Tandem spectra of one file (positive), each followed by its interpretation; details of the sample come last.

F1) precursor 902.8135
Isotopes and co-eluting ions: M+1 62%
- medium (5–20 %): 573.4854 [C37H65O4+],602.5171 [C38H68NO4+],606.5810 [C39H76NO3+],607.5668 [C39H75O4+],630.5524
- tall (> 20 %): 601.5214 [C39H69O4+],603.5327 [C39H71O4+],604.5344,605.5520 [C39H73O4+],902.8267 [C57H108NO6+ precursor]
Interpretation: triacylglycerol; TG 54:3; C57H104O6; [M+NH4]+. Observed at 573 s. Energy setting: 20.

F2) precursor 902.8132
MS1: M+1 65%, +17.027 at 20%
- short (≤ 5 %): 120.8683
- medium (5–20 %): 156.1038,573.4706,602.5264 [C39H70O4+•],606.5400,885.9012
- tall (> 20 %): 601.5197 [C39H69O4+],603.5314 [C39H71O4+],604.5394 [C39H72O4+•],605.5412 [C38H71NO4+•]
Interpretation: Ion formula C57H108NO6+; adduct and structure open. (p = 1.00). Observed at 574 s. Energy setting: 20.

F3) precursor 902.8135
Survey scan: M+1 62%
- medium (5–20 %): 607.5703
- tall (> 20 %): 573.4836,601.5157 [C39H69O4+],602.5159 [C38H68NO4+],603.5323 [C39H71O4+],604.5215,604.5475 [C35H74NO6+],605.5513 [C39H73O4+],629.5403 [C40H71NO4+•],902.8088 [C57H108NO6+ precursor]
Interpretation: Ion formula C57H108NO6+; adduct and structure open. Likely class: Glycerolipids. (p = 0.97). Observed at 572 s. Energy setting: 20.

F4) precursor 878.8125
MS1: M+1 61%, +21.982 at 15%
- medium (5–20 %): 577.4655,581.5377,607.5587
- tall (> 20 %): 577.5161 [C37H69O4+],578.5226,579.5327 [C37H71O4+],580.5355,605.5469 [C39H73O4+],606.5502,878.8123 [C55H108NO6+ precursor]
Interpretation: triacylglycerol; TG 52:1; C55H104O6; [M+NH4]+. Observed at 574 s. Energy setting: 20.

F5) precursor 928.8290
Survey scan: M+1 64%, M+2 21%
- medium (5–20 %): 634.5807,911.7997,912.8041 [C58H106NO6+]
- tall (> 20 %): 599.5015 [C39H67O4+],600.5032,629.5489 [C41H73O4+],631.5637 [C41H75O4+],632.5678,633.5774,928.8316 [C59H110NO6+ precursor]
Interpretation: [M+NH4]+ of TG 56:4, C59H106O6 (rule-based lipid annotation). Observed at 572 s. Energy setting: 20.

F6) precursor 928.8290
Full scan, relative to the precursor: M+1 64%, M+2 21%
- medium (5–20 %): 634.5826,911.8007 [C59H107O6+],912.8050 [C58H106NO6+]
- tall (> 20 %): 599.5020 [C39H67O4+],600.5054,629.5473 [C41H73O4+],631.5630 [C41H75O4+],632.5677,633.5780 [C41H77O4+],928.8297 [C59H110NO6+ precursor]
Interpretation: triacylglycerol; TG 56:4; C59H106O6; [M+NH4]+. Observed at 572 s. Energy setting: 20.

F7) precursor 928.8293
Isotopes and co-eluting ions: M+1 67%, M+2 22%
- medium (5–20 %): 630.5516,634.5821,911.8031 [C59H107O6+]
- tall (> 20 %): 599.5023 [C39H67O4+],600.5042,629.5455,631.5634 [C41H75O4+],632.5668,633.5759,928.8275 [C59H110NO6+ precursor]
Interpretation: triacylglycerol; TG 56:4; C59H106O6; [M+NH4]+. Observed at 574 s. Energy setting: 20.

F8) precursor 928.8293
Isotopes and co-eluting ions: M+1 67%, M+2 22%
- medium (5–20 %): 630.5554 [C41H74O4+•],634.5811 [C40H76NO4+],911.7985
- tall (> 20 %): 599.5038 [C39H67O4+],600.5040,629.5465 [C41H73O4+],631.5592,632.5688,633.5809 [C41H77O4+],928.8283 [C59H110NO6+ precursor]
Interpretation: triacylglycerol; TG 56:4; C59H106O6; [M+NH4]+. Observed at 574 s. Energy setting: 20.

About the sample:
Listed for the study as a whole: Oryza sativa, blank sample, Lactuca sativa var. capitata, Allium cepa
Instrument: Waters Xevo G2 Q-Tof
This injection: organism: Glycine max; tissue: seed; cultivar: Tanbaguro
Dataset: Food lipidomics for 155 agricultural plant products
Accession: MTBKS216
